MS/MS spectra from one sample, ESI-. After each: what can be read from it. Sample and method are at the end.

{"SpectrumId": "S1", "Pepmass": 559.3644, "Z": "1-", "Energy": 27.5, "ms2": [[59.014,100,"C2H3O2-"]]}
Call: Composition C33H51O7-; not identified further.

{"SpectrumId": "S2", "Pepmass": 563.3597, "Z": "1-", "Energy": 27.5, "ms2": [[59.014,100,"C2H3O2-"],[503.338,6,"C30H47O6- loss of C2H4O2"]]}
Call: Composition C32H51O8-; not identified further.

{"SpectrumId": "S3", "Pepmass": 565.1929, "Z": "1-", "Energy": 27.5, "ms2": [[165.056,100,"C9H9O3-"],[59.014,80,"C2H3O2-"],[150.032,33,"C8H6O3-•"],[213.077,10,"C10H13O5-"],[122.037,5]]}
Call: Composition C27H33O13-; not identified further.

{"SpectrumId": "S4", "Pepmass": 565.0481, "Z": "1-", "Energy": 27.5, "ms2": [[78.959,100,"O3P-"],[323.029,57,"C9H12N2O9P-"],[96.970,38,"H2O4P-"],[565.048,19,"C15H23N2O17P2- (precursor)"],[158.926,15],[111.020,9,"C4H3N2O2-"],[241.012,8,"C6H10O8P-"],[211.001,5,"C5H8O7P-"],[272.957,5]]}
Call: Putatively Uridine diphosphate glucose (C15H24N2O17P2, [M-H]-): O=c1ccn(C2OC(COP(=O)(O)OP(=O)(O)OC3OC(CO)C(O)C(O)C3O)C(O)C2O)c(=O)[nH]1 No standard was run, so an isomer is possible. (Pyrimidine nucleotides).

{"SpectrumId": "S5", "Pepmass": 561.2346, "Z": "1-", "Energy": 27.5, "ms2": [[175.040,100,"C10H7O3-"],[561.234,98,"C29H37O11- (precursor)"],[160.017,91],[193.051,49,"C10H9O4-"],[134.038,37,"C8H6O2-•"],[132.022,20],[59.014,18,"C2H3O2-"],[235.061,7,"C12H11O5-"],[96.960,6],[71.014,4,"C3H3O2-"],[98.956,4]]}
Call: Likely formula C29H38O11 ([M-H]-, ion C29H37O11-).

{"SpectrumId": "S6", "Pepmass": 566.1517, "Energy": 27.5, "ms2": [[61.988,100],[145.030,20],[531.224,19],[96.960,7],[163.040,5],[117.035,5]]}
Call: No confident match or formula.

{"SpectrumId": "S7", "Pepmass": 563.2137, "Z": "1-", "Energy": 27.5, "ms2": [[387.166,100,"C18H27O9- loss of C10H8O3"],[59.014,46,"C2H3O2-"],[563.214,43,"C28H35O12- (precursor)"],[175.040,33,"C10H7O3-"],[160.017,30],[134.037,16,"C8H6O2-•"],[161.025,16,"C9H5O3-"],[193.051,10,"C10H9O4-"],[89.025,10,"C3H5O3-"],[207.103,9,"C12H15O3-"],[71.014,9,"C3H3O2-"],[101.025,7,"C4H5O3-"],[132.022,5],[133.030,5,"C8H5O2-"],[235.061,5,"C12H11O5-"],[388.170,5],[113.025,5,"C5H5O3-"],[163.113,5,"C11H15O-"]]}
Call: Composition C28H35O12-; not identified further. Class: Fatty Acyls.

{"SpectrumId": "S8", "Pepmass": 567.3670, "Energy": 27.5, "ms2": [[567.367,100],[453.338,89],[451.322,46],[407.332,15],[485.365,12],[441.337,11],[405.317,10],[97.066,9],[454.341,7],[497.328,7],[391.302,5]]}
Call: Not annotated.

{"SpectrumId": "S9", "Pepmass": 569.1668, "Z": "1-", "Energy": 27.5, "ms2": [[569.166,100,"C29H29O12- (precursor)"],[169.014,52,"C7H5O5-"],[125.025,43,"C6H5O3-"],[149.061,16,"C9H9O2-"],[123.009,15],[255.103,13,"C16H15O3-"],[313.056,11,"C13H13O9-"],[151.004,10],[107.014,8],[61.988,8],[107.050,6,"C7H7O-"],[139.004,5],[96.960,5],[140.012,3],[168.006,3],[59.014,3,"C2H3O2-"],[71.014,2,"C3H3O2-"]]}
Call: Composition C29H29O12-; not identified further.

{"SpectrumId": "S10", "Pepmass": 565.3236, "Z": "1-", "Energy": 27.5, "ms2": [[565.324,100,"C27H49O12- (precursor)"],[433.280,63,"C22H41O8- loss of C5H8O4"],[59.014,45,"C2H3O2-"],[71.014,44,"C3H3O2-"],[101.025,38,"C4H5O3-"],[61.988,33],[85.030,23,"C4H5O2-"],[73.030,19,"C3H5O2-"],[113.025,15,"C5H5O3-"],[89.024,13,"C3H5O3-"],[125.025,11,"C6H5O3-"],[83.014,11,"C4H3O2-"],[169.014,10,"C7H5O5-"],[99.009,9,"C4H3O3-"],[161.046,9,"C6H9O5-"],[123.009,6],[343.156,6],[151.041,5,"C8H7O3-"],[96.960,5],[111.009,5,"C5H3O3-"],[55.019,4,"C3H3O-"],[271.098,4,"C16H15O4-"]]}
Call: Composition C27H49O12-; not identified further.

{"SpectrumId": "S11", "Pepmass": 561.3801, "Z": "1-", "Energy": 27.5, "ms2": [[59.014,100,"C2H3O2-"],[501.359,23,"C31H49O5- loss of C2H4O2"]]}
Call: Composition C33H53O7-; not identified further.

{"SpectrumId": "S12", "Pepmass": 567.1726, "Z": "1-", "Energy": 27.5, "ms2": [[243.066,100,"C14H11O4-"],[108.022,15,"C6H4O2-•"],[152.012,15,"C7H4O4-•"],[91.019,13],[145.030,12,"C9H5O2-"],[135.009,11],[265.072,9,"C13H13O6-"],[163.040,7,"C9H7O3-"],[531.224,7],[123.009,6],[169.014,5,"C7H5O5-"],[235.061,5,"C12H11O5-"],[109.030,5,"C6H5O2-"],[119.050,5,"C8H7O-"],[325.093,4,"C15H17O8-"]]}
Call: Likely formula C26H32O14 ([M-H]-, ion C26H31O14-).

{"SpectrumId": "S13", "Pepmass": 561.3438, "Z": "1-", "Energy": 27.5, "ms2": [[59.014,100,"C2H3O2-"],[61.988,16],[501.323,13,"C30H45O6- loss of C2H4O2"],[169.014,7,"C7H5O5-"],[88.988,6,"C2HO4-"],[525.294,6],[125.024,6,"C6H5O3-"],[165.056,6,"C9H9O3-"],[96.960,4]]}
Call: Composition C32H49O8-; not identified further.

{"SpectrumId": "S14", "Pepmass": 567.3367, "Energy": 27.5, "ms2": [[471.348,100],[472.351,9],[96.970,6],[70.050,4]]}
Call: Unknown.

{"SpectrumId": "S15", "Pepmass": 565.0481, "Z": "1-", "Energy": 27.5, "ms2": [[78.959,100,"O3P-"],[323.029,65,"C9H12N2O9P-"],[96.970,35,"H2O4P-"],[565.042,18,"C15H23N2O17P2- (precursor)"],[158.925,16],[111.020,9,"C4H3N2O2-"],[241.013,8,"C6H10O8P-"],[384.984,6,"C9H11N2O11P2- loss of C6H12O6"],[272.957,5],[211.001,4,"C5H8O7P-"]]}
Call: [M-H]-, C15H24N2O17P2, P(=O)(O)(OC1OC(CO)C(O)C(O)C1O)OP(=O)(O)OCC1OC(n2ccc(=O)[nH]c2=O)C(O)C1O, Uridine diphosphate glucose [level 2] Stereochemistry is not determined. (Pyrimidine nucleotides).

{"SpectrumId": "S16", "Pepmass": 557.2240, "Z": "1-", "Energy": 27.5, "ms2": [[557.225,100,"C26H37O13- (precursor)"],[169.014,29,"C7H5O5-"],[211.025,21,"C9H7O6-"],[271.046,19,"C11H11O8-"],[125.025,16,"C6H5O3-"],[96.960,13],[123.009,9],[151.004,7],[59.014,6,"C2H3O2-"],[168.006,6,"C7H4O5-•"],[98.956,4],[107.014,4],[139.004,3],[145.030,3,"C9H5O2-"],[71.014,3,"C3H3O2-"],[89.025,3,"C3H5O3-"],[521.167,3],[140.012,2],[481.171,2,"C23H29O11- loss of C3H8O2"],[101.025,2,"C4H5O3-"],[111.009,2,"C5H3O3-"],[136.988,2]]}
Call: Composition C26H37O13-; not identified further.

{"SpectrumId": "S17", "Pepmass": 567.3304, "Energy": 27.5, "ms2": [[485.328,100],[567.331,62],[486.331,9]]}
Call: Unknown.

{"SpectrumId": "S18", "Pepmass": 569.2240, "Z": "1-", "Energy": 27.5, "ms2": [[141.020,100,"C6H5O4-"],[97.030,46,"C5H5O2-"],[59.014,21,"C2H3O2-"],[69.035,12,"C4H5O-"],[169.014,4,"C7H5O5-"]]}
Call: Tentative composition C27H37O13-.

{"SpectrumId": "S19", "Pepmass": 564.2302, "Z": "1-", "Energy": 27.5, "ms2": [[61.988,100],[403.140,6,"C21H23O8- loss of C3H15NO6"]]}
Call: Precursor ion composition C24H38NO14-; no structure assigned.

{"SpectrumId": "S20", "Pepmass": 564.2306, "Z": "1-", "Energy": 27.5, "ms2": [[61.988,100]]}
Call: The ion is best explained as C24H38NO14-.

{"SpectrumId": "S21", "Pepmass": 559.2401, "Z": "1-", "Energy": 27.5, "ms2": [[89.025,100,"C3H5O3-"],[149.046,86,"C5H9O5-"],[59.014,64,"C2H3O2-"],[71.014,42,"C3H3O2-"],[101.025,39,"C4H5O3-"],[99.009,26,"C4H3O3-"],[191.056,20,"C7H11O6-"],[73.029,13,"C3H5O2-"],[131.035,13,"C5H7O4-"],[169.014,13,"C7H5O5-"],[125.025,11,"C6H5O3-"],[96.960,9],[221.067,8,"C8H13O7-"],[311.098,7,"C11H19O10-"],[559.237,7,"C26H39O13- (precursor)"],[251.077,6,"C9H15O8-"],[143.035,5,"C6H7O4-"],[85.030,5,"C4H5O2-"],[113.025,5,"C5H5O3-"],[293.087,5],[300.999,4]]}
Call: Composition C26H39O13-; not identified further.

{"SpectrumId": "S22", "Pepmass": 569.1724, "Z": "1-", "Energy": 27.5, "ms2": [[59.014,100,"C2H3O2-"],[199.025,57,"C8H7O6-"],[85.030,48,"C4H5O2-"],[127.040,35,"C6H7O3-"],[139.004,25],[95.014,24,"C5H3O2-"],[71.014,20,"C3H3O2-"],[387.094,18,"C16H19O11- loss of C6H14O6"],[345.082,17,"C14H17O10-"],[155.035,16,"C7H7O4-"],[113.024,15,"C5H5O3-"],[145.051,14,"C6H9O4-"],[93.035,13,"C6H5O-"],[109.030,12,"C6H5O2-"],[111.009,12,"C5H3O3-"],[405.103,10],[96.960,10],[89.025,10,"C3H5O3-"],[81.035,8,"C5H5O-"],[72.993,8,"C2HO3-"],[101.025,8,"C4H5O3-"],[99.045,8,"C5H7O2-"]]}
Call: Likely formula C22H34O17 ([M-H]-, ion C22H33O17-).

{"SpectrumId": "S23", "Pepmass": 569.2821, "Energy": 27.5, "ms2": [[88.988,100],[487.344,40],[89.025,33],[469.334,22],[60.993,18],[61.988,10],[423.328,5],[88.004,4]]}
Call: No annotation.

{"SpectrumId": "S24", "Pepmass": 557.2238, "Z": "1-", "Energy": 27.5, "ms2": [[557.224,100,"C26H37O13- (precursor)"],[169.014,22,"C7H5O5-"],[125.025,17,"C6H5O3-"],[211.025,12,"C9H7O6-"],[123.009,12],[271.046,11,"C11H11O8-"],[151.004,9],[168.006,5,"C7H4O5-•"],[59.014,5,"C2H3O2-"],[107.014,5],[139.004,3],[140.012,3,"C6H4O4-•"],[71.014,3,"C3H3O2-"],[95.014,2,"C5H3O2-"],[111.009,2,"C5H3O3-"],[70.014,2],[101.025,2,"C4H5O3-"],[300.997,1],[313.057,1,"C13H13O9-"],[89.025,1,"C3H5O3-"],[96.960,1],[539.212,1]]}
Call: Composition C26H37O13-; not identified further.

{"SpectrumId": "S25", "Pepmass": 567.2447, "Z": "1-", "Energy": 27.5, "ms2": [[567.245,100,"C28H39O12- (precursor)"],[169.014,21,"C7H5O5-"],[168.007,14,"C7H4O5-•"],[125.025,14,"C6H5O3-"],[123.009,10],[61.988,9],[140.012,8,"C6H4O4-•"],[151.004,7],[59.014,6,"C2H3O2-"],[139.004,6],[405.192,5,"C22H29O7- loss of C6H10O5"],[145.030,5,"C9H5O2-"],[111.009,4,"C5H3O3-"],[163.040,4,"C9H7O3-"],[71.014,4,"C3H3O2-"],[211.025,3,"C9H7O6-"],[297.062,3,"C13H13O8-"],[96.960,3],[119.050,3,"C8H7O-"],[497.205,3],[136.988,3],[265.073,2,"C13H13O6-"]]}
Call: Composition C28H39O12-; not identified further.

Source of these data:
Study organism: Punica granatum
Instrument: Q Exactive
Project: Reference metabolome of Punica granatum, several tissues, redundant spectra removed
